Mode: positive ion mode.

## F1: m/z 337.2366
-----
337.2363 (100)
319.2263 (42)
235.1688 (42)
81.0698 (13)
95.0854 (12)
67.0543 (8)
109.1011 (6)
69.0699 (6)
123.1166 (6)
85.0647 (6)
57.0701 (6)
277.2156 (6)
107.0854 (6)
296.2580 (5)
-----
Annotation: Composition C20H33O4+; not identified further. RT 7.1 min.
Assigned peaks: 57.0701 = C4H9+; 67.0543 = C5H7+; 69.0699 = C5H9+; 81.0698 = C6H9+; 85.0647 = C5H9O+; 95.0854 = C7H11+; 107.0854 = C8H11+; 109.1011 = C8H13+; 123.1166 = C9H15+; 235.1688 = C15H23O2+; 277.2156 = C18H29O2+ loss of C2H4O2; 319.2263 = C20H31O3+ loss of H2O; 337.2363 = precursor

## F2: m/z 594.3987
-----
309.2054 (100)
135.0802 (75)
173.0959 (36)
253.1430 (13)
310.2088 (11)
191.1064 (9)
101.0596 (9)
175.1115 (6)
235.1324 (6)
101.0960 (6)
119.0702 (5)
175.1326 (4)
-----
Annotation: Ion C33H56NO8+, likely [M+NH4]+ of C33H52O8; structure open. Class: Benzene and substituted derivatives. RT 7.1 min.
Assigned peaks: 101.0596 = C5H9O2+; 101.0960 = C6H13O+; 119.0702 = C5H11O3+; 135.0802 = C9H11O+; 173.0959 = C12H13O+; 175.1115 = C12H15O+; 175.1326 = C9H19O3+; 191.1064 = C12H15O2+; 235.1324 = C14H19O3+; 253.1430 = C14H21O4+; 309.2054 = C18H29O4+
Candidates for C33H52O8 [M+NH4]+, with the chance of each: CCCCOCCOCC(O)COc1ccc(C(C)(C)c2ccc(OCC(O)COCCOCCCC)cc2)cc1 (in silico), p=21%; none of these, p=79%

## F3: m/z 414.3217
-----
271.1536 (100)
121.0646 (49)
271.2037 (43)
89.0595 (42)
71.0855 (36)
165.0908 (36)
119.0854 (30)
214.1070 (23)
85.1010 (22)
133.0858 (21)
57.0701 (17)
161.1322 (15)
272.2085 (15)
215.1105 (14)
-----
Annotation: Composition C23H44NO5+; not identified further. RT 7.1 min.
Assigned peaks: 57.0701 = C4H9+; 71.0855 = C5H11+; 85.1010 = C6H13+; 119.0854 = C9H11+; 121.0646 = C8H9O+; 161.1322 = C12H17+; 165.0908 = C10H13O2+; 214.1070 = C10H16NO4+; 271.1536 = C14H23O5+

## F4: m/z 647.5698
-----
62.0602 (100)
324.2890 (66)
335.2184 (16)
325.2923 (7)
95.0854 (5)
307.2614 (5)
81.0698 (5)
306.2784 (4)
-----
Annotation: Composition C40H75N2O4+; not identified further. RT 7.1 min.
Assigned peaks: 62.0602 = C2H8NO+; 81.0698 = C6H9+; 95.0854 = C7H11+; 306.2784 = C20H36NO+; 324.2890 = C20H38NO2+

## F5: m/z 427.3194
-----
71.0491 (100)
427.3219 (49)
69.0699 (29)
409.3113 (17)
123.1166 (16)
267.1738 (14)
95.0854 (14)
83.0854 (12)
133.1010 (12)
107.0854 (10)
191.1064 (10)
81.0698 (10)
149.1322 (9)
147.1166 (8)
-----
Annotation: Composition C28H43O3+; not identified further. RT 7.2 min.
Assigned peaks: 69.0699 = C5H9+; 71.0491 = C4H7O+; 81.0698 = C6H9+; 83.0854 = C6H11+; 95.0854 = C7H11+; 107.0854 = C8H11+; 123.1166 = C9H15+; 133.1010 = C10H13+; 147.1166 = C11H15+; 149.1322 = C11H17+; 191.1064 = C12H15O2+; 267.1738 = C19H23O+; 427.3219 = precursor

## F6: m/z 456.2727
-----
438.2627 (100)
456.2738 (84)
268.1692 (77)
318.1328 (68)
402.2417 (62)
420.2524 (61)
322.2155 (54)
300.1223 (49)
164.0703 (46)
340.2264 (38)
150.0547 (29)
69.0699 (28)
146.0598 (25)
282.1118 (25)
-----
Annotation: Composition C27H38NO5+; not identified further. RT 7.2 min.
Assigned peaks: 69.0699 = C5H9+; 146.0598 = C9H8NO+; 150.0547 = C8H8NO2+; 164.0703 = C9H10NO2+; 268.1692 = C18H22NO+; 282.1118 = C17H16NO3+; 300.1223 = C17H18NO4+; 318.1328 = C17H20NO5+; 322.2155 = C22H28NO+; 340.2264 = C22H30NO2+; 402.2417 = C27H32NO2+ loss of 3 H2O; 420.2524 = C27H34NO3+ loss of 2 H2O; 438.2627 = C27H36NO4+ loss of H2O; 456.2738 = precursor

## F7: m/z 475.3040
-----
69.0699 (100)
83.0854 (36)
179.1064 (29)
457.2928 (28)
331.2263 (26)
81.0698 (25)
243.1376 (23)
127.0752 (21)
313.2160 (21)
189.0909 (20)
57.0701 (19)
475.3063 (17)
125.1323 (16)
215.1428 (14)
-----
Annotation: Best ion formula, uncertain: C28H43O6+. RT 7.2 min.
Assigned peaks: 57.0701 = C4H9+; 69.0699 = C5H9+; 81.0698 = C6H9+; 83.0854 = C6H11+; 125.1323 = C9H17+; 127.0752 = C7H11O2+; 179.1064 = C11H15O2+; 189.0909 = C12H13O2+; 215.1428 = C15H19O+; 243.1376 = C16H19O2+; 313.2160 = C21H29O2+; 331.2263 = C21H31O3+; 457.2928 = C28H41O5+ loss of H2O; 475.3063 = precursor

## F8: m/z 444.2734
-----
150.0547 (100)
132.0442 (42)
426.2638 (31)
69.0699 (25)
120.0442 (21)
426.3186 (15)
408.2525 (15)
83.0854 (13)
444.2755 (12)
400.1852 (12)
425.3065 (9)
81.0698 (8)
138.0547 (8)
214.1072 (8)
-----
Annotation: Composition C26H38NO5+; not identified further. RT 7.2 min.
Assigned peaks: 69.0699 = C5H9+; 81.0698 = C6H9+; 83.0854 = C6H11+; 120.0442 = C7H6NO+; 132.0442 = C8H6NO+; 138.0547 = C7H8NO2+; 150.0547 = C8H8NO2+; 214.1072 = C10H16NO4+; 408.2525 = C26H34NO3+ loss of 2 H2O; 426.2638 = C26H36NO4+ loss of H2O; 444.2755 = precursor

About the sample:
Source: Alternaria
Instrument: Q Exactive
Sample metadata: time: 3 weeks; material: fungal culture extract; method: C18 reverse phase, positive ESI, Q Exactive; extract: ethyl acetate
Dataset: Chemical and Genetic Fungal Diversity
Tags: LCMS, ALTERNARIA
